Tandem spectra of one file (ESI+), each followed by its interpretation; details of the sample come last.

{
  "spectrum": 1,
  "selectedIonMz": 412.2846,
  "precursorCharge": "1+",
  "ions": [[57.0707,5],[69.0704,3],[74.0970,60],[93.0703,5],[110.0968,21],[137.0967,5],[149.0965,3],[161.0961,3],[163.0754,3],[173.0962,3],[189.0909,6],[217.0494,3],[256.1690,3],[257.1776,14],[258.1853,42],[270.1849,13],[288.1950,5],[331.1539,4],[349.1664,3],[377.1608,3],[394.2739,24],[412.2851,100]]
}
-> Fragment formulas: 258.1853 C17H24NO+, 110.0968 C7H12N+, 74.0970 C4H12N+. Ion formula C26H38NO3+; adduct and structure open. Retention 5.3 min.

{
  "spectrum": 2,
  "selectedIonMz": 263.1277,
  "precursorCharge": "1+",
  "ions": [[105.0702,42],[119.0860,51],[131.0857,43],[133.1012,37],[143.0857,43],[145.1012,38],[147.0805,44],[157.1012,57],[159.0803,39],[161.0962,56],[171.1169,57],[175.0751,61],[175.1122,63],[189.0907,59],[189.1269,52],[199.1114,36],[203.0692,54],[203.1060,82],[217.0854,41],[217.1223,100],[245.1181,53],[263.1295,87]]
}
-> Peaks explained: 217.1223 C14H17O2+, 189.0907 C12H13O2+, 175.1122 C12H15O+, 175.0751 C11H11O2+, 171.1169 C13H15+, 157.1012 C12H13+. Ion formula C15H19O4+; adduct and structure open. Retention 4.7 min.

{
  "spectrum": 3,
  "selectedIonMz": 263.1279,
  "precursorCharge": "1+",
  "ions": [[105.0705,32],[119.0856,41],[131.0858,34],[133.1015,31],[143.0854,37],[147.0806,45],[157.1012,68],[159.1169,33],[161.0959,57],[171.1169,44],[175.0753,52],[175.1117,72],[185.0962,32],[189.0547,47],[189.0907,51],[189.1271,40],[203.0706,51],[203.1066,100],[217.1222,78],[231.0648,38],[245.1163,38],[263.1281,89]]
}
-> Fragment formulas: 217.1222 C14H17O2+, 203.1066 C13H15O2+, 175.1117 C12H15O+, 175.0753 C11H11O2+, 161.0959 C11H13O+, 157.1012 C12H13+. Ion formula C15H19O4+; adduct and structure open. Retention 5.7 min.

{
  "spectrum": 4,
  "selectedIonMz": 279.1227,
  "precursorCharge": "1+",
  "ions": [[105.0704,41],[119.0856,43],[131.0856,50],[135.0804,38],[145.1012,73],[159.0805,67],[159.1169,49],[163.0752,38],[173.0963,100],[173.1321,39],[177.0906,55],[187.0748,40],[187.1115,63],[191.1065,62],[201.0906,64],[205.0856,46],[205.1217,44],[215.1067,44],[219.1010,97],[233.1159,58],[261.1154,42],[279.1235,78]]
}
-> Fragment formulas: 173.0963 C12H13O+, 159.0805 C11H11O+, 145.1012 C11H13+. Ion formula C15H19O5+; adduct and structure open. Retention 5.5 min.

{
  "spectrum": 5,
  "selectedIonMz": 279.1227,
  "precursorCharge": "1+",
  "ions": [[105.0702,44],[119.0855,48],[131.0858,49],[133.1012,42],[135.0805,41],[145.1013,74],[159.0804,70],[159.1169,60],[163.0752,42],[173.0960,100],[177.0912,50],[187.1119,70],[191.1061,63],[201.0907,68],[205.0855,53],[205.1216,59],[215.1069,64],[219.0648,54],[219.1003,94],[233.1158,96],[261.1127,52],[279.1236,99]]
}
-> Assigned ions: 173.0960 C12H13O+, 159.0804 C11H11O+, 145.1013 C11H13+. Ion formula C15H19O5+; adduct and structure open. Retention 4.7 min.

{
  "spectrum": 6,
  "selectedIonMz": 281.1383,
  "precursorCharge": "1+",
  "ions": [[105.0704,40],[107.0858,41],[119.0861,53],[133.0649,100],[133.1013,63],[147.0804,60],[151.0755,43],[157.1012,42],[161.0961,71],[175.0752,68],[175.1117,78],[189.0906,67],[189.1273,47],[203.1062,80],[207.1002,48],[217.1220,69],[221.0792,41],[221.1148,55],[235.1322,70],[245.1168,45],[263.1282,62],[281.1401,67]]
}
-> Assigned ions: 175.1117 C12H15O+, 161.0961 C11H13O+, 133.0649 C9H9O+. Likely formula C15H20O5 ([M+H]+, ion C15H21O5+). Retention 4.8 min.

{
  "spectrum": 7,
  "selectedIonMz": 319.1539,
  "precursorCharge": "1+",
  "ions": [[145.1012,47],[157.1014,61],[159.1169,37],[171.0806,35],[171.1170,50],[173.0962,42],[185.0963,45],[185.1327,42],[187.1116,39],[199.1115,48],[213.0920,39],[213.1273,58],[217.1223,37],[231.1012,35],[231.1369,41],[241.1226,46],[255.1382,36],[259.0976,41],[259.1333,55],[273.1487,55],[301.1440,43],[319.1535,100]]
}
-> Main product ions: 273.1487 C17H21O3+, 259.1333 C16H19O3+, 213.1273 C15H17O+, 157.1014 C12H13+. Ion formula C18H23O5+; adduct and structure open. Retention 5.8 min.

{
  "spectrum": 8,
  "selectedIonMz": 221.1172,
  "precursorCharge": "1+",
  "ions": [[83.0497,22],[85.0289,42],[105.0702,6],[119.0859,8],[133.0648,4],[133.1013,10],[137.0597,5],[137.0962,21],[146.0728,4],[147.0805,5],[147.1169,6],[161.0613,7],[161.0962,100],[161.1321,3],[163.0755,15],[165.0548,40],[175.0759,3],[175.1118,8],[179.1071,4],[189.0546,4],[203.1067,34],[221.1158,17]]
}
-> Fragment formulas: 161.0962 C11H13O+, 85.0289 C4H5O2+. Ion formula C13H17O3+; adduct and structure open. Retention 5.8 min.

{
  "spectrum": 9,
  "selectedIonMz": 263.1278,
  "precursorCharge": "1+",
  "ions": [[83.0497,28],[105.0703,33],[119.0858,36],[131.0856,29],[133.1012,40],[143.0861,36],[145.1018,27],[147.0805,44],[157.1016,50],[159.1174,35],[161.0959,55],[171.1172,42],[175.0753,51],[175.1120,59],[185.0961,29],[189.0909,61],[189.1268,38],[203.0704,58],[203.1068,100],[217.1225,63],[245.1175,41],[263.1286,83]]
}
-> Fragment formulas: 217.1225 C14H17O2+, 203.1068 C13H15O2+, 189.0909 C12H13O2+. Ion formula C15H19O4+; adduct and structure open. Retention 6.2 min.

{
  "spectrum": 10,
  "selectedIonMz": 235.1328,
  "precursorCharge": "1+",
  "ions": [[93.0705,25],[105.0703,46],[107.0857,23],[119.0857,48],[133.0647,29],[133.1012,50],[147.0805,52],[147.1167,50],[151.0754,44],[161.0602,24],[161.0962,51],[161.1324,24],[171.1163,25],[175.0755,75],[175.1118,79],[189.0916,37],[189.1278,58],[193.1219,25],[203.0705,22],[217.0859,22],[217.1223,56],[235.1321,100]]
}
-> Fragment formulas: 189.1278 C13H17O+, 175.1118 C12H15O+, 175.0755 C11H11O2+. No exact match. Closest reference: Eremofortin B, C=C(C)C1CC2(C)C(=CC1=O)C1OC1C(O)C2C ([M+H]+ 249.1485), shifted by -14.0157 (-CH2). Likely C14H18O3, observed as [M+H]+. The link is tentative. Retention 5.6 min.

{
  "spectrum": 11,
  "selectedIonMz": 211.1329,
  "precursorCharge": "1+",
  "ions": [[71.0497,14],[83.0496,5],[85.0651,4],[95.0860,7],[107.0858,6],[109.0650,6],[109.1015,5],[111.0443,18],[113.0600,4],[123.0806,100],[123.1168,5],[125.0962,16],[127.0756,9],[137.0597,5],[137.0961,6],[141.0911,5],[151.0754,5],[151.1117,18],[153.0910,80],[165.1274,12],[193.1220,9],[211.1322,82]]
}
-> Assigned ions: 153.0910 C9H13O2+, 151.1117 C10H15O+, 123.0806 C8H11O+, 111.0443 C6H7O2+. Ion formula C12H19O3+; adduct and structure open. Retention 6.0 min.

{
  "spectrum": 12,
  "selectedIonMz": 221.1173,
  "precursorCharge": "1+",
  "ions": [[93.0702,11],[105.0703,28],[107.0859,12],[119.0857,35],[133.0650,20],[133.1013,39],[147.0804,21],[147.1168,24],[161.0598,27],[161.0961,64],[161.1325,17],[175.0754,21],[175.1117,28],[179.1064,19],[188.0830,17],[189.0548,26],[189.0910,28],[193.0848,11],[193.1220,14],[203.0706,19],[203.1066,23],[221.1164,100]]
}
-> Fragments: 161.0961 C11H13O+, 133.1013 C10H13+. Ion formula C13H17O3+; adduct and structure open. Retention 6.1 min.

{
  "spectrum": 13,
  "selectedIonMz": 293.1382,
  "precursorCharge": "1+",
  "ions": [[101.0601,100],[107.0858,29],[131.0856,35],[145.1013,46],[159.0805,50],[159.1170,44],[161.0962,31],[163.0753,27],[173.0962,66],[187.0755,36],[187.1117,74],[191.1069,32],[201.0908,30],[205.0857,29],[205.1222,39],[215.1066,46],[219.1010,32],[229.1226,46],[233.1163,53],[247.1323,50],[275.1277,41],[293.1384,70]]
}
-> Fragment formulas: 187.1117 C13H15O+, 173.0962 C12H13O+, 101.0601 C5H9O2+. Ion formula C16H21O5+; adduct and structure open. Retention 5.3 min.

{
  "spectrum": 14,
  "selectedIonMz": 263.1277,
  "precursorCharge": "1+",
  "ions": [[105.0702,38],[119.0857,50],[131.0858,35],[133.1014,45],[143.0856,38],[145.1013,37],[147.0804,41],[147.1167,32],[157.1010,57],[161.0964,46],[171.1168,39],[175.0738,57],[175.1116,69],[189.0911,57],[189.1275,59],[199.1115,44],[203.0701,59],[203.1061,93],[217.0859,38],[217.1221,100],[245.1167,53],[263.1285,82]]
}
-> Fragment formulas: 217.1221 C14H17O2+, 189.1275 C13H17O+, 175.1116 C12H15O+. Ion formula C15H19O4+; adduct and structure open. Retention 5.0 min.

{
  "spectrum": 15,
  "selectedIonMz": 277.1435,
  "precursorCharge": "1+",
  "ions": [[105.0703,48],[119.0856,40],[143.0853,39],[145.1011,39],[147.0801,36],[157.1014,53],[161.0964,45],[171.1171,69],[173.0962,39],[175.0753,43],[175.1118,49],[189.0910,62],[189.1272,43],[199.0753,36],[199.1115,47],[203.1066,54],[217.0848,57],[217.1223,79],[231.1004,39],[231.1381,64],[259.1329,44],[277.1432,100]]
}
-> Peaks explained: 217.1223 C14H17O2+, 171.1171 C13H15+. Ion formula C16H21O4+; adduct and structure open. Retention 6.2 min.

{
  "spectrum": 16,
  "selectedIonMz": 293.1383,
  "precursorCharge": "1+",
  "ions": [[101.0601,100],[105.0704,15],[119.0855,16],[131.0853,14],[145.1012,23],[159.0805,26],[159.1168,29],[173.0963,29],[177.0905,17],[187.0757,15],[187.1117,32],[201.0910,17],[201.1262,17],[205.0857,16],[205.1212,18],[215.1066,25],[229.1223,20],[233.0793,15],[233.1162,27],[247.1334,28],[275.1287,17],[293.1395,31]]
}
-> Fragments: 187.1117 C13H15O+, 173.0963 C12H13O+, 159.1168 C12H15+, 101.0601 C5H9O2+. Ion formula C16H21O5+; adduct and structure open. Retention 5.4 min.

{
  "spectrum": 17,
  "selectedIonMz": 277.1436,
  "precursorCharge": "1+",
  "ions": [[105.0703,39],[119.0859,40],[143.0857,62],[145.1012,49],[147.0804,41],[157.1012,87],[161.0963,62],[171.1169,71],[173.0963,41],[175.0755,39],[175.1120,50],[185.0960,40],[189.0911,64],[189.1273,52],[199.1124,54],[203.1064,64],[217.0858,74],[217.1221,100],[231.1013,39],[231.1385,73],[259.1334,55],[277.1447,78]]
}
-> Peaks explained: 231.1385 C15H19O2+, 217.1221 C14H17O2+, 217.0858 C13H13O3+, 157.1012 C12H13+. Ion formula C16H21O4+; adduct and structure open. Retention 5.9 min.

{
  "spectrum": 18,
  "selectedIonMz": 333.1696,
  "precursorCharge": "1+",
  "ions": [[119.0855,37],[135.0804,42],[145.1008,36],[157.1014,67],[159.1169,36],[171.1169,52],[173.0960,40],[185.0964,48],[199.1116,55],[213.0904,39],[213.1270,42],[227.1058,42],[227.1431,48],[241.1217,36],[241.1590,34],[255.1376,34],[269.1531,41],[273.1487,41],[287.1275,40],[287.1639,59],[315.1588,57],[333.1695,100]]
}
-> Main product ions: 199.1116 C14H15O+, 171.1169 C13H15+, 157.1014 C12H13+. Ion formula C19H25O5+; adduct and structure open. Retention 5.9 min.

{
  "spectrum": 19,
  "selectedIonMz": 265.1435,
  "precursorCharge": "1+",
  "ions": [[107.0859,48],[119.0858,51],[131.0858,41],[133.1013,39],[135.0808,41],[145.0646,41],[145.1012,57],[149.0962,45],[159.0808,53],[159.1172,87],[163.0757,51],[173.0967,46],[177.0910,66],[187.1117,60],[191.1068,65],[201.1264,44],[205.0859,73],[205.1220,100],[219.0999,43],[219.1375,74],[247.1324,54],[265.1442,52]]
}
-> Peaks explained: 205.1220 C13H17O2+, 159.1172 C12H15+. Ion formula C15H21O4+; adduct and structure open. Retention 5.8 min.

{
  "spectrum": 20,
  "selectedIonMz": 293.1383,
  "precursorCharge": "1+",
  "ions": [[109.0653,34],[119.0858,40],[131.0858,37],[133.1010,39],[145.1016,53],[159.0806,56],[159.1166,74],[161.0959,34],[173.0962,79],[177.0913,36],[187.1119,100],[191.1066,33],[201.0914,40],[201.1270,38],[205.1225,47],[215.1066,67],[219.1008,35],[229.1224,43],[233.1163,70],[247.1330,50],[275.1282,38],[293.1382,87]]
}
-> Main product ions: 187.1119 C13H15O+, 173.0962 C12H13O+, 159.1166 C12H15+. Ion formula C16H21O5+; adduct and structure open. Retention 5.9 min.

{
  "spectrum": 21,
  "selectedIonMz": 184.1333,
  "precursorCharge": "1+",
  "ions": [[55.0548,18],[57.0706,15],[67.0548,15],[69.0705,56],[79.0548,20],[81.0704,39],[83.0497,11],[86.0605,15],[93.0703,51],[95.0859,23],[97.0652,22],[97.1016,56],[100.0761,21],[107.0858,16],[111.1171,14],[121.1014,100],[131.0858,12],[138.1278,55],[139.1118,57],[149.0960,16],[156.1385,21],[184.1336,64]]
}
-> Assigned ions: 139.1118 C9H15O+, 138.1278 C9H16N+, 121.1014 C9H13+, 97.1016 C7H13+, 93.0703 C7H9+, 69.0705 C5H9+. Ion formula C10H18NO2+; adduct and structure open. Retention 5.8 min.

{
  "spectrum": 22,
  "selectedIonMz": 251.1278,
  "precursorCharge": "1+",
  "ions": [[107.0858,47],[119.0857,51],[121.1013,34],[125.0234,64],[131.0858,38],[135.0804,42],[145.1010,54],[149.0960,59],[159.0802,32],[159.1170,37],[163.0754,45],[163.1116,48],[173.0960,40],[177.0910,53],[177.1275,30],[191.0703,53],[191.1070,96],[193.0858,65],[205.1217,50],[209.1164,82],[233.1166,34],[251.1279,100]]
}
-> Peaks explained: 193.0858 C11H13O3+, 191.1070 C12H15O2+, 191.0703 C11H11O3+, 149.0960 C10H13O+, 145.1010 C11H13+, 125.0234 C6H5O3+. Ion formula C14H19O4+; adduct and structure open. Retention 6.2 min.

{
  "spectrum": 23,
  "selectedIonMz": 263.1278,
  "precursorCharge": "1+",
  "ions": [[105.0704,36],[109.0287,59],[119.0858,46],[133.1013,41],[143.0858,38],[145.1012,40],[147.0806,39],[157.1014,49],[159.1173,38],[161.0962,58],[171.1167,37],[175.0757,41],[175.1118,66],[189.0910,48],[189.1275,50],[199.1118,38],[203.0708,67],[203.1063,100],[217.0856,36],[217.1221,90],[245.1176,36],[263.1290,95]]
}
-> Fragment formulas: 217.1221 C14H17O2+, 203.1063 C13H15O2+, 203.0708 C12H11O3+, 175.1118 C12H15O+. Ion formula C15H19O4+; adduct and structure open. Retention 5.9 min.

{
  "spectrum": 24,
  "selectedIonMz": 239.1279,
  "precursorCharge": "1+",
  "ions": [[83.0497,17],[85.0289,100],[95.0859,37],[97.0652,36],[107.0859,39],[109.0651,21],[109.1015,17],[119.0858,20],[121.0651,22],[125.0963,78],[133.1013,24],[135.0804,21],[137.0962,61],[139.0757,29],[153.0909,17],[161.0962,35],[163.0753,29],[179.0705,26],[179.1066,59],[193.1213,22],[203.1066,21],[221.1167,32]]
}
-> Fragment formulas: 179.1066 C11H15O2+, 137.0962 C9H13O+, 125.0963 C8H13O+, 85.0289 C4H5O2+. Likely formula C13H18O4 ([M+H]+, ion C13H19O4+). Retention 5.3 min.

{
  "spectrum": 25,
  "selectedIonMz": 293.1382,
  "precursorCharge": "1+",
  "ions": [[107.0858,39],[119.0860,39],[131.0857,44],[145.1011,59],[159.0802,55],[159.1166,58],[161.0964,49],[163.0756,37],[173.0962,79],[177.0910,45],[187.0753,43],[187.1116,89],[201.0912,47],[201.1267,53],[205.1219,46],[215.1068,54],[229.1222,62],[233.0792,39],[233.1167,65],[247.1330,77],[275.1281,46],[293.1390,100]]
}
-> Fragment formulas: 247.1330 C15H19O3+, 187.1116 C13H15O+, 173.0962 C12H13O+. Ion formula C16H21O5+; adduct and structure open. Retention 4.9 min.

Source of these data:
Source given for the study: environmental samples
Instrument: Q Exactive HF
Preparation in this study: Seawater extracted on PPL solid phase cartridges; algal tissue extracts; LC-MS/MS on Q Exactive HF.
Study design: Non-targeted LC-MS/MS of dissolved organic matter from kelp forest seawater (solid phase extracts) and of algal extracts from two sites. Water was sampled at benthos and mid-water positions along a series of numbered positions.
Extract: PPL solid phase extraction
Setting: kelp forest site 2
Water position: Benthos
Material: seawater dissolved organic matter
Title: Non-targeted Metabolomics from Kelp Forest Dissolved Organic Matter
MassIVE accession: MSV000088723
